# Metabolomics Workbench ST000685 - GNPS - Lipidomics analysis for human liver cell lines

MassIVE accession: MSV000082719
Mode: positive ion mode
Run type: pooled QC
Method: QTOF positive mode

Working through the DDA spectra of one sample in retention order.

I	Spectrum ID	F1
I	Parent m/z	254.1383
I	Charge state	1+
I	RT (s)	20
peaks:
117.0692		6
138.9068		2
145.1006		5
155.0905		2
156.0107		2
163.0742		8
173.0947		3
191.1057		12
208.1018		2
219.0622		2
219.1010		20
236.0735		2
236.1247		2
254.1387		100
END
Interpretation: Composition C13H20NO4+; not identified further.
Assigned peaks: 254.1387 precursor | 219.1010 C13H15O3+ loss of H2O + NH3 | 191.1057 C12H15O2+ loss of CH5NO2 | 173.0947 C12H13O+ loss of CH7NO3 | 163.0742 C10H11O2+ loss of C3H9NO2 | 145.1006 C11H13+ | 117.0692 C9H9+

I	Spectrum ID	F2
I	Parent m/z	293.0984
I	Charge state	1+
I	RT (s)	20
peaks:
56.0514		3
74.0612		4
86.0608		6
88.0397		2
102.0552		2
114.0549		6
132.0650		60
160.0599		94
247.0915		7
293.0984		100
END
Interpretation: Level 2: EDTA | C10H16N2O8 | [M+H]+ | O=C(O)CN(CCN(CC(=O)O)CC(=O)O)CC(=O)O.
Assigned peaks: 293.0984 precursor | 247.0915 C9H15N2O6+ loss of CH2O2 | 160.0599 C6H10NO4+ (piece *CCN(CC(=O)O)CC(=O)O) | 132.0650 C5H10NO3+ | 114.0549 C5H8NO2+ | 102.0552 C4H8NO2+ | 88.0397 C3H6NO2+ | 86.0608 C4H8NO+

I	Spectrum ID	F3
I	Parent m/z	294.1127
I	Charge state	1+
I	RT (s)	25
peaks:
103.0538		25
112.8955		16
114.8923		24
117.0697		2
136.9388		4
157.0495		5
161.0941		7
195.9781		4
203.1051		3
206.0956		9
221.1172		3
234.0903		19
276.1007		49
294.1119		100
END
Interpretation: Best structure, with high confidence: oxaprozin, O=C(O)CCc1nc(-c2ccccc2)c(-c2ccccc2)o1 (C18H15NO3, [M+H]+).
Assigned peaks: 294.1119 precursor | 276.1007 C18H14NO2+ loss of H2O | 234.0903 C16H12NO+ (piece *Cc1nc(-c2ccccc2)c(-c2ccccc2)o1) | 206.0956 C15H12N+ loss of C3H4O3 | 117.0697 C9H9+ | 103.0538 C8H7+
Possible structures for C18H15NO3 [M+H]+ (probability): oxaprozin, O=C(O)CCc1nc(-c2ccccc2)c(-c2ccccc2)o1, p=0.96 | none of these, p=0.04

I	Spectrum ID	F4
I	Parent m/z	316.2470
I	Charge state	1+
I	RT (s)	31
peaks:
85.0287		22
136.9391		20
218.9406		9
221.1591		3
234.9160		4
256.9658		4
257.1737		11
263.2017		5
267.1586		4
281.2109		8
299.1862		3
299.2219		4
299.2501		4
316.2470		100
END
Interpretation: Level 3: CAR 10:0 | C17H33NO4 | [M+H]+.
Assigned peaks: 316.2470 precursor | 299.2219 C17H31O4+ loss of NH3 | 281.2109 C17H29O3+ loss of H2O + NH3 | 257.1737 C14H25O4+ loss of C3H9N | 85.0287 C4H5O2+

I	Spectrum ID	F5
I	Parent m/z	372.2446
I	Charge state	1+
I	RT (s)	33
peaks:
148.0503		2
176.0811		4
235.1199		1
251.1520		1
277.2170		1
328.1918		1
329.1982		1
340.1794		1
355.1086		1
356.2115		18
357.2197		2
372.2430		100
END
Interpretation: [M]+ of C25H30N3. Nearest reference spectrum Gentian violet cation, c1(C(=C2C=CC(=[N+](C)C)C=C2)c2ccc(N(C)C)cc2)ccc(N(C)C)cc1; the fit is partial, so an isomer is as likely.
Assigned peaks: 372.2430 precursor | 356.2115 C24H26N3+ loss of CH4 | 251.1520 C17H19N2+

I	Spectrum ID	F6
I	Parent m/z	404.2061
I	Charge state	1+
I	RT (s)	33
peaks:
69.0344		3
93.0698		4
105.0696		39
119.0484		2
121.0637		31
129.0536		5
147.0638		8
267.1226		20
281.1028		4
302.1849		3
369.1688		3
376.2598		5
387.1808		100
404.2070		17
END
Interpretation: C22H30NO6+; most likely C22H26O6 as [M+NH4]+. No structure assigned.
Assigned peaks: 404.2070 precursor | 387.1808 C22H27O6+ loss of NH3 | 281.1028 C14H17O6+ | 267.1226 C14H19O5+ | 147.0638 C6H11O4+ | 129.0536 C6H9O3+ | 121.0637 C8H9O+ | 105.0696 C8H9+
Possible structures for C22H26O6 [M+NH4]+ (probability): Cc1ccc(C2OC3COC(c4ccc(C)cc4)OC3C(C(O)CO)O2)cc1, p=0.47 | Cc1cccc(C2OC3COC(c4cccc(C)c4)OC3C(C(O)CO)O2)c1, p=0.06 | Cc1ccccc1C1OC2COC(c3ccccc3C)OC2C(C(O)CO)O1, p=0.05 | Cc1ccc(C2OCC(C3OC(c4ccc(C)cc4)OC3C(O)CO)O2)cc1, p=0.04 | none of these, p=0.38

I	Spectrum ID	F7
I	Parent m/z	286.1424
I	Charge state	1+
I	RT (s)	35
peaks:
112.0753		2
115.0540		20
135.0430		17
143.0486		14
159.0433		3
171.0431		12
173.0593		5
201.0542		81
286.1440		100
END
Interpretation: [M+H]+, C17H19NO3, O1COc2ccc(C=CC=CC(=O)N3CCCCC3)cc21, Piperine [level 2].
Assigned peaks: 286.1440 precursor | 201.0542 C12H9O3+ (piece *C(=O)C=CC=Cc1ccc2c(c1)OCO2) | 173.0593 C11H9O2+ (piece *C=CC=Cc1ccc2c(c1)OCO2) | 171.0431 C11H7O2+ | 159.0433 C10H7O2+ | 143.0486 C10H7O+ | 135.0430 C8H7O2+ | 115.0540 C9H7+

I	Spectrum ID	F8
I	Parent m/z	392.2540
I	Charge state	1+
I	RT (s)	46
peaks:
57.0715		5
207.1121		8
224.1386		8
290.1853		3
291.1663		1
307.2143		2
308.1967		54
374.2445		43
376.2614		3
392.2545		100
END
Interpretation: C21H34N3O4+; most likely C21H33N3O4 as [M+H]+. No structure assigned. Likely class: Benzene and substituted derivatives.
Assigned peaks: 392.2545 precursor | 374.2445 C21H32N3O3+ loss of H2O | 308.1967 C16H26N3O3+ loss of C5H8O | 290.1853 C16H24N3O2+ | 224.1386 C11H18N3O2+ | 207.1121 C11H15N2O2+
Possible structures for C21H33N3O4 [M+H]+ (probability): CC(C)(C)C(=O)Nc1cc(NC(=O)C(C)(C)C)c(O)c(NC(=O)C(C)(C)C)c1 (in silico), p=0.04 | CC(C)CC(=O)Nc1cc(NC(=O)CC(C)C)c(O)c(NC(=O)CC(C)C)c1 (in silico), p=0.04 | CCCCC(=O)Nc1cc(NC(=O)CCCC)c(O)c(NC(=O)CCCC)c1 (in silico), p=0.03 | none of these, p=0.89

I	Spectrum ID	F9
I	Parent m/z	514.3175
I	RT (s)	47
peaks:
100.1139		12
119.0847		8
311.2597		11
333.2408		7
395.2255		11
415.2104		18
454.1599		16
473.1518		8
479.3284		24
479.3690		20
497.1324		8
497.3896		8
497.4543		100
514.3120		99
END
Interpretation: Unassigned.

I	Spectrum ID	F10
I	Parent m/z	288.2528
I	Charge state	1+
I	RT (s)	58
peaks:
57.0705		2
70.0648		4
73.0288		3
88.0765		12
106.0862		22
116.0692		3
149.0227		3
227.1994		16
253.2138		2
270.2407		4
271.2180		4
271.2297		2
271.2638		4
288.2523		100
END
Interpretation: Composition C16H34NO3+; not identified further.
Assigned peaks: 288.2523 precursor | 270.2407 C16H32NO2+ loss of H2O | 253.2138 C16H29O2+ loss of H2O + NH3 | 227.1994 C14H27O2+ loss of C2H7NO | 106.0862 C4H12NO2+ | 88.0765 C4H10NO+ | 73.0288 C3H5O2+ | 70.0648 C4H8N+ | 57.0705 C4H9+

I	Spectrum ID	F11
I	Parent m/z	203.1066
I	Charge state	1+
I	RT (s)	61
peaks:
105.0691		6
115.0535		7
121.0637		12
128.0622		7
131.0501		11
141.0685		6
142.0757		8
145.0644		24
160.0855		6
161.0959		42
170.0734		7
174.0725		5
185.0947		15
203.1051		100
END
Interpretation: Composition C13H15O2+; not identified further.
Assigned peaks: 203.1051 precursor | 185.0947 C13H13O+ loss of H2O | 161.0959 C11H13O+ loss of C2H2O | 145.0644 C10H9O+ loss of C3H6O | 141.0685 C11H9+ loss of C2H6O2 | 128.0622 C10H8+• | 121.0637 C8H9O+ loss of C5H6O | 115.0535 C9H7+ loss of C4H8O2 | 105.0691 C8H9+ loss of C5H6O2

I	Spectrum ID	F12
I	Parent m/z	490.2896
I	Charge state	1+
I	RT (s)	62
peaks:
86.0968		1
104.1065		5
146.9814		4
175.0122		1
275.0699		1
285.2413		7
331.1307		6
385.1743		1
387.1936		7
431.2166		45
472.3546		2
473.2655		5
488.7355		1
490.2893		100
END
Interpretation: Tentative: LPC 14:0 (C22H46NO7P, [M+Na]+). The spectrum gives chain length, not branching or attachment site.
Assigned peaks: 490.2893 precursor | 431.2166 C19H37NaO7P+ loss of C3H9N | 285.2413 C17H33O3+ | 146.9814 C2H5NaO4P+ | 104.1065 C5H14NO+ | 86.0968 C5H12N+

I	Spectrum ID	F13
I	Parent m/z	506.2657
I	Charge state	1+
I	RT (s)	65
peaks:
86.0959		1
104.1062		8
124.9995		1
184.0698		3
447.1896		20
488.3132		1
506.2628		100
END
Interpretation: Lipid LPC 14:0 (C22H46NO7P, [M+K]+); chains and positions are not fixed.
Assigned peaks: 506.2628 precursor | 447.1896 C19H37KO7P+ loss of C3H9N | 104.1062 C5H14NO+ | 86.0959 C5H12N+

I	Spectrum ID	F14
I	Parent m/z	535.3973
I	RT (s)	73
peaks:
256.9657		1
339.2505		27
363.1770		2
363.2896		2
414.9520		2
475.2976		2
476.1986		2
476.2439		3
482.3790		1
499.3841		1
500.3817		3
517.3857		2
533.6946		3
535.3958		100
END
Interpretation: No confident match or formula.

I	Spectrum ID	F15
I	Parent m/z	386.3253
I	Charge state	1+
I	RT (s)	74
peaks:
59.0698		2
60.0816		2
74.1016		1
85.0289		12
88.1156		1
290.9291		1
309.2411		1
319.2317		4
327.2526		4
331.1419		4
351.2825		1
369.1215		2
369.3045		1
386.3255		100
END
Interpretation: [M+H]+ of CAR 15:0, C22H43NO4 (rule-based lipid annotation).
Assigned peaks: 386.3255 precursor | 327.2526 C19H35O4+ loss of C3H9N | 309.2411 C19H33O3+ loss of C3H11NO | 85.0289 C4H5O2+ | 60.0816 C3H10N+

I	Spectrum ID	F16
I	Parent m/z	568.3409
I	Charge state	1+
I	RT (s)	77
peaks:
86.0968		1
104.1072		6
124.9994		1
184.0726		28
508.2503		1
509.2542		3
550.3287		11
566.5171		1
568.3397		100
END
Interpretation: Fragments are those of a lysophosphatidylcholine. Mass fits LPC 22:6, C30H50NO7P, as [M+H]+.
Assigned peaks: 568.3397 precursor | 550.3287 C30H49NO6P+ loss of H2O | 184.0726 C5H15NO4P+ | 124.9994 C2H6O4P+ | 104.1072 C5H14NO+

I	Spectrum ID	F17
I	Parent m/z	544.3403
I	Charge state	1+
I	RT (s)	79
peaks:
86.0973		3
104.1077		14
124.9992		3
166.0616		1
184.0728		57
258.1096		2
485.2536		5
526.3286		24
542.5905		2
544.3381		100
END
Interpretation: Lipid: LPC 20:4 (C28H50NO7P, [M+H]+).
Assigned peaks: 544.3381 precursor | 526.3286 C28H49NO6P+ loss of H2O | 184.0728 C5H15NO4P+ | 124.9992 C2H6O4P+ | 104.1077 C5H14NO+

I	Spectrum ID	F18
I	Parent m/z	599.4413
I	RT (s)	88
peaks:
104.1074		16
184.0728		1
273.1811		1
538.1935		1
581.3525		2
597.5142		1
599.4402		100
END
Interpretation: No confident match or formula.

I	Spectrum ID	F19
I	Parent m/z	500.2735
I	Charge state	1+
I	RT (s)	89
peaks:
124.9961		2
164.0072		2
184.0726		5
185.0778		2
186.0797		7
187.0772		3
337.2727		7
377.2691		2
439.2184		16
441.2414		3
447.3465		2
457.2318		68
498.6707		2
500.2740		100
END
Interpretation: Lipid LPE 18:2 (C23H44NO7P, [M+Na]+); chains and positions are not fixed.
Assigned peaks: 500.2740 precursor | 457.2318 C21H39NaO7P+ loss of C2H5N | 441.2414 C23H38O6P+ loss of H6NNaO | 439.2184 C21H37NaO6P+ loss of C2H7NO

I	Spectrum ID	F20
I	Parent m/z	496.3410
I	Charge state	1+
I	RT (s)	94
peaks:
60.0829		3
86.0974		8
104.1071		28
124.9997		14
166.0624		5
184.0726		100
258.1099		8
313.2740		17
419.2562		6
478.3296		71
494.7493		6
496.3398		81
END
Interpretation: Level 3: LPC 16:0 | C24H50NO7P | [M+H]+.
Assigned peaks: 496.3398 precursor | 478.3296 C24H49NO6P+ loss of H2O | 419.2562 C21H40O6P+ loss of C3H11NO | 313.2740 C19H37O3+ | 258.1099 C8H21NO6P+ | 184.0726 C5H15NO4P+ | 166.0624 C5H13NO3P+ | 124.9997 C2H6O4P+ | 104.1071 C5H14NO+
